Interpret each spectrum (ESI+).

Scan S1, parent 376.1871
70.0648[834] "C4H8N+"
71.0683[45]
86.0604[90] "C4H8NO+"
86.0960[61] "C5H12N+"
113.0709[34]
114.0550[38]
116.0703[431] "C5H10NO2+"
131.0817[54] "C5H11N2O2+"
136.0755[544] "C8H10NO+"
137.0774[54]
233.1283[768] "C13H17N2O2+"
234.1309[98]
243.0872[108] "C14H13NO3+•"
261.1229[999] "C14H17N2O3+"
262.1262[120]
279.1333[134] "C14H19N2O4+"
368.1972[46]
376.1871[358] "C19H26N3O5+ precursor"
Interpretation: Likely formula C19H25N3O5 ([M+H]+, ion C19H26N3O5+). Estimated probability 1.00. RT = 64 s.
Ranked candidates for C19H25N3O5 [M+H]+: Pro-Tyr-Pro, O=C(NC(Cc1ccc(O)cc1)C(=O)N1CCCC1C(=O)O)C1CCCN1: 46% | Tyr-Pro-Pro, NC(Cc1ccc(O)cc1)C(=O)N1CCCC1C(=O)N1CCCC1C(=O)O: 6% | something else: 48%

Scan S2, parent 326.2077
70.0647[915] "C4H8N+"
71.0683[35]
84.0806[32]
86.0959[93] "C5H12N+"
98.0600[63] "C5H8NO+"
110.0706[34]
116.0704[186] "C5H10NO2+"
126.0542[37] "C6H8NO2+"
183.1491[313]
197.1292[27]
211.1440[393] "C11H19N2O2+"
212.1471[40]
213.1213[38]
215.1402[31]
229.1544[621] "C11H21N2O3+"
230.1566[65]
326.2074[999] "C16H28N3O4+ precursor"
Interpretation: Likely formula C16H27N3O4 ([M+H]+, ion C16H28N3O4+). Estimated probability 0.95. RT = 63 s.
Ranked candidates for C16H27N3O4 [M+H]+: Pro-Ile-Pro, CCC(C)C(NC(=O)C1CCCN1)C(=O)N1CCCC1C(=O)O: 11% | Ile-Pro-Pro, CCC(C)C(N)C(=O)N1CCCC1C(=O)N1CCCC1C(=O)O: 8% | Pro-Leu-Pro, CC(C)CC(NC(=O)C1CCCN1)C(=O)N1CCCC1C(=O)O: 7% | something else: 74%

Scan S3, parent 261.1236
70.0647[250] "C4H8N+"
91.0540[71] "C7H7+"
98.0599[87] "C5H8NO+"
103.0542[53] "C8H7+"
107.0490[493] "C7H7O+"
113.0707[67] "C5H9N2O+"
116.0703[416] "C5H10NO2+"
119.0492[49] "C8H7O+"
120.0807[584]
136.0754[377] "C8H10NO+"
154.0735[133] "C7H10N2O2+•"
155.0809[109] "C7H11N2O2+"
226.0974[373]
227.1049[440]
228.1089[73]
230.1286[68]
242.1290[256]
261.1232[999] "C14H17N2O3+ precursor"
Interpretation: cyclo(tyrosyl-prolyl), O=C1NC(Cc2ccc(O)cc2)C(=O)N2CCCC12 or a close isomer (C14H16N2O3, [M+H]+). Likely class: Carboxylic acids and derivatives. Estimated probability 0.93. RT = 78 s.
Ranked candidates for C14H16N2O3 [M+H]+: cyclo(tyrosyl-prolyl), O=C1NC(Cc2ccc(O)cc2)C(=O)N2CCCC12: 93% | something else: 7%

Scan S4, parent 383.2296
70.0647[606] "C4H8N+"
71.0678[34]
84.0444[29]
84.0809[28]
86.0966[45] "C5H12N+"
110.0714[75] "C5H8N3+"
127.0863[438] "C6H11N2O+"
128.0904[34]
155.0813[306] "C7H11N2O2+"
183.1483[48]
197.1275[41] "C10H17N2O2+"
229.1538[748] "C11H21N2O3+"
230.1571[71]
252.1339[34] "C12H18N3O3+"
286.1754[203] "C13H24N3O4+"
365.2194[36]
383.2285[999] "C18H31N4O5+ precursor"
Interpretation: Likely formula C18H30N4O5 ([M+H]+, ion C18H31N4O5+). Likely class: Polypeptides. Estimated probability 1.00. RT = 66 s.
Ranked candidates for C18H30N4O5 [M+H]+: CCC(C)C(NC(=O)C1CCCN1C(=O)CNC(=O)C1CCCN1)C(=O)O (in silico): 13% | CC(C)CC(NC(=O)C1CCCN1C(=O)CNC(=O)C1CCCN1)C(=O)O (in silico): 5% | something else: 82%

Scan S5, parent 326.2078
70.0647[688] "C4H8N+"
71.0684[30]
86.0961[53] "C5H12N+"
98.0596[65] "C5H8NO+"
116.0703[120] "C5H10NO2+"
126.0546[39] "C6H8NO2+"
183.1489[174]
184.1534[20]
195.1122[29] "C10H15N2O2+"
211.1442[211] "C11H19N2O2+"
212.1466[25]
215.1383[15]
229.1544[552] "C11H21N2O3+"
230.1578[51]
326.2070[999] "C16H28N3O4+ precursor"
Interpretation: Likely formula C16H27N3O4 ([M+H]+, ion C16H28N3O4+). Estimated probability 0.95. RT = 79 s.
Ranked candidates for C16H27N3O4 [M+H]+: Pro-Ile-Pro, CCC(C)C(NC(=O)C1CCCN1)C(=O)N1CCCC1C(=O)O: 11% | Ile-Pro-Pro, CCC(C)C(N)C(=O)N1CCCC1C(=O)N1CCCC1C(=O)O: 8% | Pro-Leu-Pro, CC(C)CC(NC(=O)C1CCCN1)C(=O)N1CCCC1C(=O)O: 7% | something else: 74%

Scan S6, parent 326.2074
70.0648[988] "C4H8N+"
71.0682[47]
86.0959[96] "C5H12N+"
98.0592[60] "C5H8NO+"
110.0714[34]
116.0700[192] "C5H10NO2+"
126.0550[51] "C6H8NO2+"
183.1486[310]
211.1441[396] "C11H19N2O2+"
213.1229[46] "C10H17N2O3+"
215.1374[47]
229.1543[580] "C11H21N2O3+"
230.1573[64]
326.2067[999] "C16H28N3O4+ precursor"
Interpretation: Likely formula C16H27N3O4 ([M+H]+, ion C16H28N3O4+). Estimated probability 0.95. RT = 64 s.
Ranked candidates for C16H27N3O4 [M+H]+: Pro-Ile-Pro, CCC(C)C(NC(=O)C1CCCN1)C(=O)N1CCCC1C(=O)O: 11% | Ile-Pro-Pro, CCC(C)C(N)C(=O)N1CCCC1C(=O)N1CCCC1C(=O)O: 8% | Pro-Leu-Pro, CC(C)CC(NC(=O)C1CCCN1)C(=O)N1CCCC1C(=O)O: 7% | something else: 74%

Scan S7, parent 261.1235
70.0647[253] "C4H8N+"
91.0541[58] "C7H7+"
98.0593[66] "C5H8NO+"
103.0539[43] "C8H7+"
107.0489[485] "C7H7O+"
113.0705[74] "C5H9N2O+"
116.0702[302] "C5H10NO2+"
119.0491[50] "C8H7O+"
120.0806[534]
136.0751[380] "C8H10NO+"
147.0440[36] "C9H7O2+"
154.0731[142] "C7H10N2O2+•"
155.0809[107] "C7H11N2O2+"
226.0973[181]
227.1045[251]
233.1267[54] "C13H17N2O2+"
242.1282[111]
261.1230[999]
Interpretation: cyclo(tyrosyl-prolyl), O=C1NC(Cc2ccc(O)cc2)C(=O)N2CCCC12 or a close isomer (C14H16N2O3, [M+H]+). Likely class: Carboxylic acids and derivatives. Estimated probability 0.96. RT = 64 s.
Ranked candidates for C14H16N2O3 [M+H]+: cyclo(tyrosyl-prolyl), O=C1NC(Cc2ccc(O)cc2)C(=O)N2CCCC12: 96% | something else: 4%

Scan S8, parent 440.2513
70.0647[535] "C4H8N+"
86.0964[70] "C5H12N+"
125.0706[98] "C6H9N2O+"
167.0817[202] "C8H11N2O2+"
183.1492[64]
184.1079[87] "C8H14N3O2+"
195.0772[110]
211.1438[46] "C11H19N2O2+"
212.1026[416] "C9H14N3O3+"
229.1545[999] "C11H21N2O3+"
230.1578[106]
232.0614[83]
239.1393[109] "C12H19N2O3+"
267.1344[44]
309.1451[154] "C18H19N3O2+•"
343.1973[54] "C15H27N4O5+"
423.2237[42] "C20H31N4O6+"
440.2495[703] "C20H34N5O6+ precursor"
Interpretation: Likely formula C20H33N5O6 ([M+H]+, ion C20H34N5O6+). Estimated probability 1.00. RT = 80 s

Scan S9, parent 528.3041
70.0647[665] "C4H8N+"
86.0962[154] "C5H12N+"
129.1024[69] "C6H13N2O+"
171.1127[122] "C8H15N2O2+"
181.0965[72] "C9H13N2O2+"
183.1487[999]
184.1520[95]
199.1069[100] "C9H15N2O3+"
210.0789[75]
211.1437[325] "C11H19N2O2+"
215.1390[76] "C10H19N2O3+"
217.1182[694] "C9H17N2O4+"
218.1211[54]
226.1545[53] "C11H20N3O2+"
291.1449[124] "C14H19N4O3+"
312.1915[225] "C15H26N3O4+"
318.1665[114]
528.3022[874] "C24H42N5O8+ precursor"
Interpretation: Likely formula C24H41N5O8 ([M+H]+, ion C24H42N5O8+). Likely class: Polypeptides. Estimated probability 0.97. RT = 73 s.
Ranked candidates for C24H41N5O8 [M+H]+: CCC(C)C(NC(=O)C1CCCN1)C(=O)NC(C(=O)N1CCCC1C(=O)NC(C(=O)O)C(C)O)C(C)O (in silico): 7% | CC(C)CC(NC(=O)C1CCCN1)C(=O)NC(C(=O)N1CCCC1C(=O)NC(C(=O)O)C(C)O)C(C)O (in silico): 3% | something else: 90%

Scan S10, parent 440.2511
70.0646[583] "C4H8N+"
86.0957[72] "C5H12N+"
125.0706[105] "C6H9N2O+"
167.0813[184] "C8H11N2O2+"
183.1479[69]
184.1083[112] "C8H14N3O2+"
195.0756[102] "C9H11N2O3+"
210.0793[82]
211.1434[65] "C11H19N2O2+"
212.1021[436] "C9H14N3O3+"
229.1540[999] "C11H21N2O3+"
230.1573[123]
232.0606[170]
239.1393[75] "C12H19N2O3+"
244.1284[128] "C10H18N3O4+"
309.1450[134] "C15H21N2O5+"
326.2072[60] "C16H28N3O4+"
440.2489[692] "C20H34N5O6+ precursor"
Interpretation: Likely formula C20H33N5O6 ([M+H]+, ion C20H34N5O6+). Estimated probability 1.00. RT = 75 s

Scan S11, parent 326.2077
70.0649[644] "C4H8N+"
71.0684[35]
86.0962[36] "C5H12N+"
98.0597[66] "C5H8NO+"
116.0706[109] "C5H10NO2+"
126.0545[34] "C6H8NO2+"
129.1022[13]
167.1178[16]
183.1491[169]
195.1134[31]
211.1439[221] "C11H19N2O2+"
212.1463[21]
213.1233[17]
215.1385[17]
229.1544[534] "C11H21N2O3+"
230.1577[53]
326.2071[999] "C16H28N3O4+ precursor"
Interpretation: Likely formula C16H27N3O4 ([M+H]+, ion C16H28N3O4+). Estimated probability 0.95. RT = 78 s.
Ranked candidates for C16H27N3O4 [M+H]+: Pro-Ile-Pro, CCC(C)C(NC(=O)C1CCCN1)C(=O)N1CCCC1C(=O)O: 11% | Ile-Pro-Pro, CCC(C)C(N)C(=O)N1CCCC1C(=O)N1CCCC1C(=O)O: 8% | Pro-Leu-Pro, CC(C)CC(NC(=O)C1CCCN1)C(=O)N1CCCC1C(=O)O: 7% | something else: 74%

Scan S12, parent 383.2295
70.0645[881] "C4H8N+"
71.0683[47]
84.0442[36] "C4H6NO+"
84.0802[32]
86.0960[69] "C5H12N+"
110.0709[111] "C5H8N3+"
120.0802[35]
127.0862[613] "C6H11N2O+"
128.0896[35]
155.0810[436] "C7H11N2O2+"
183.1484[31]
197.1278[32]
207.1495[28]
229.1543[740] "C11H21N2O3+"
230.1573[107]
286.1756[222] "C13H24N3O4+"
383.2279[999] "C18H31N4O5+ precursor"
Interpretation: Likely formula C18H30N4O5 ([M+H]+, ion C18H31N4O5+). Likely class: Polypeptides. Estimated probability 1.00. RT = 66 s.
Ranked candidates for C18H30N4O5 [M+H]+: CCC(C)C(NC(=O)C1CCCN1C(=O)CNC(=O)C1CCCN1)C(=O)O (in silico): 13% | CC(C)CC(NC(=O)C1CCCN1C(=O)CNC(=O)C1CCCN1)C(=O)O (in silico): 5% | something else: 82%

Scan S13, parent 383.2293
70.0646[762] "C4H8N+"
71.0675[35]
86.0961[48] "C5H12N+"
110.0709[68] "C5H8N3+"
120.0803[26]
127.0860[497] "C6H11N2O+"
155.0812[355] "C7H11N2O2+"
156.0811[39] "C11H10N+"
183.1490[49]
197.1266[29]
207.1499[32]
229.1537[658] "C11H21N2O3+"
230.1570[89]
252.1331[29]
286.1751[190] "C13H24N3O4+"
383.2276[999] "C18H31N4O5+ precursor"
Interpretation: Likely formula C18H30N4O5 ([M+H]+, ion C18H31N4O5+). Estimated probability 1.00. RT = 68 s.
Ranked candidates for C18H30N4O5 [M+H]+: CCC(C)C(NC(=O)C1CCCN1C(=O)CNC(=O)C1CCCN1)C(=O)O (in silico): 13% | CC(C)CC(NC(=O)C1CCCN1C(=O)CNC(=O)C1CCCN1)C(=O)O (in silico): 5% | something else: 82%

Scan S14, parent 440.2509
70.0649[596] "C4H8N+"
86.0962[75] "C5H12N+"
125.0704[98] "C6H9N2O+"
167.0812[187] "C8H11N2O2+"
183.1495[57]
184.1081[90] "C8H14N3O2+"
195.0756[120] "C9H11N2O3+"
210.0795[70]
211.1448[75]
212.1033[408]
229.1545[999] "C11H21N2O3+"
230.1576[104]
232.0612[131]
239.1389[84] "C12H19N2O3+"
244.1290[85] "C10H18N3O4+"
309.1458[142] "C18H19N3O2+•"
326.2068[50] "C16H28N3O4+"
440.2493[638] "C20H34N5O6+ precursor"
Interpretation: Likely formula C20H33N5O6 ([M+H]+, ion C20H34N5O6+). Estimated probability 1.00. RT = 77 s

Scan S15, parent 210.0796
70.0650[99] "C4H8N+"
86.0961[60] "C5H12N+"
88.0756[27] "C4H10NO+ (*N1CCOCC1)"
98.0599[63] "C5H8NO+"
100.0758[61] "C5H10NO+ methylene-morpholinium"
114.0906[30] "C6H12NO+ (*CCN1CCOCC1)"
123.0109[70] "C3H7O3S+"
138.1285[37]
154.0737[63]
183.1504[47]
210.0793[999] "C7H16NO4S+ precursor"
Interpretation: C7H15NO4S, seen as [M+H]+; assigned to 3[N-Morpholino]propane sulfonic acid, O=S(=O)(O)CCCN1CCOCC1. Likely class: Oxazinanes. Estimated probability 0.93. RT = 78 s.
Ranked candidates for C7H15NO4S [M+H]+: 3[N-Morpholino]propane sulfonic acid, O=S(=O)(O)CCCN1CCOCC1: 93% | something else: 7%

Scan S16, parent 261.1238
70.0649[268] "C4H8N+"
91.0541[59] "C7H7+"
98.0602[81] "C5H8NO+"
103.0539[41] "C8H7+"
107.0489[471] "C7H7O+"
113.0707[65] "C5H9N2O+"
116.0704[313] "C5H10NO2+"
119.0487[43] "C8H7O+"
120.0804[485]
136.0753[378] "C8H10NO+"
154.0736[149] "C7H10N2O2+•"
155.0802[99] "C7H11N2O2+"
226.0971[182]
227.1043[182]
233.1275[35] "C13H17N2O2+"
242.1294[112]
259.1166[38]
261.1232[999]
Interpretation: cyclo(tyrosyl-prolyl), O=C1NC(Cc2ccc(O)cc2)C(=O)N2CCCC12 or a close isomer (C14H16N2O3, [M+H]+). Likely class: Carboxylic acids and derivatives. Estimated probability 0.96. RT = 62 s.
Ranked candidates for C14H16N2O3 [M+H]+: cyclo(tyrosyl-prolyl), O=C1NC(Cc2ccc(O)cc2)C(=O)N2CCCC12: 96% | something else: 4%

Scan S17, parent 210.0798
70.0646[121] "C4H8N+"
86.0963[63] "C5H12N+"
88.0758[40] "C4H10NO+ (*N1CCOCC1)"
98.0598[50] "C5H8NO+"
100.0756[70] "C5H10NO+ methylene-morpholinium"
123.0109[94] "C3H7O3S+"
138.1274[47]
154.0734[74]
183.1493[53]
210.0793[999] "C7H16NO4S+ precursor"
Interpretation: C7H15NO4S, seen as [M+H]+; assigned to 3[N-Morpholino]propane sulfonic acid, O=S(=O)(O)CCCN1CCOCC1. Likely class: Oxazinanes. Estimated probability 0.93. RT = 80 s.
Ranked candidates for C7H15NO4S [M+H]+: 3[N-Morpholino]propane sulfonic acid, O=S(=O)(O)CCCN1CCOCC1: 93% | something else: 7%

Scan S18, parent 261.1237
70.0649[260] "C4H8N+"
91.0538[59] "C7H7+"
98.0600[102] "C5H8NO+"
103.0544[56] "C8H7+"
107.0490[454] "C7H7O+"
113.0708[55] "C5H9N2O+"
116.0703[372] "C5H10NO2+"
119.0489[52] "C8H7O+"
120.0806[625]
136.0753[387] "C8H10NO+"
154.0732[145] "C7H10N2O2+•"
155.0810[97] "C7H11N2O2+"
226.0974[483]
227.1047[579]
228.1074[98]
230.1289[74]
242.1287[358]
261.1234[999] "C14H17N2O3+ precursor"
Interpretation: cyclo(tyrosyl-prolyl), O=C1NC(Cc2ccc(O)cc2)C(=O)N2CCCC12 or a close isomer (C14H16N2O3, [M+H]+). Likely class: Carboxylic acids and derivatives. Estimated probability 0.97. RT = 79 s.
Ranked candidates for C14H16N2O3 [M+H]+: cyclo(tyrosyl-prolyl), O=C1NC(Cc2ccc(O)cc2)C(=O)N2CCCC12: 37% | O=C1NC2CCCN(C2=O)C1Cc1ccc(O)cc1: 3% | something else: 60%

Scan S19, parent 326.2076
70.0647[698] "C4H8N+"
71.0680[19]
86.0963[49] "C5H12N+"
98.0597[59] "C5H8NO+"
116.0703[122] "C5H10NO2+"
126.0549[30] "C6H8NO2+"
183.1487[213]
184.1521[19]
195.1130[28]
197.1288[16]
211.1437[272] "C11H19N2O2+"
212.1471[29]
215.1409[18]
229.1544[505] "C11H21N2O3+"
230.1581[62]
326.2068[999] "C16H28N3O4+ precursor"
Interpretation: Likely formula C16H27N3O4 ([M+H]+, ion C16H28N3O4+). Estimated probability 0.95. RT = 81 s.
Ranked candidates for C16H27N3O4 [M+H]+: Pro-Ile-Pro, CCC(C)C(NC(=O)C1CCCN1)C(=O)N1CCCC1C(=O)O: 11% | Ile-Pro-Pro, CCC(C)C(N)C(=O)N1CCCC1C(=O)N1CCCC1C(=O)O: 8% | Pro-Leu-Pro, CC(C)CC(NC(=O)C1CCCN1)C(=O)N1CCCC1C(=O)O: 7% | something else: 74%

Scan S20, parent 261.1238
70.0646[221] "C4H8N+"
91.0540[51] "C7H7+"
98.0602[67] "C5H8NO+"
103.0542[56] "C8H7+"
107.0489[476] "C7H7O+"
113.0707[56] "C5H9N2O+"
116.0702[326] "C5H10NO2+"
119.0486[50] "C8H7O+"
120.0804[521]
136.0752[410] "C8H10NO+"
154.0733[127] "C7H10N2O2+•"
155.0808[109] "C7H11N2O2+"
226.0974[190]
227.1043[209]
233.1286[43] "C13H17N2O2+"
242.1284[143]
259.1156[48]
261.1232[999] "C14H17N2O3+ precursor"
Interpretation: cyclo(tyrosyl-prolyl), O=C1NC(Cc2ccc(O)cc2)C(=O)N2CCCC12 or a close isomer (C14H16N2O3, [M+H]+). Likely class: Carboxylic acids and derivatives. Estimated probability 0.95. RT = 65 s.
Ranked candidates for C14H16N2O3 [M+H]+: cyclo(tyrosyl-prolyl), O=C1NC(Cc2ccc(O)cc2)C(=O)N2CCCC12: 95% | something else: 5%

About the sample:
Organism: Burkholderia
Acquired on: impact
Extract: solid-phase extraction
Time: 48 h
Strain: Burkholderia thailandensis E264
Medium: LB
Title: Burkholderia trimethoprim LB
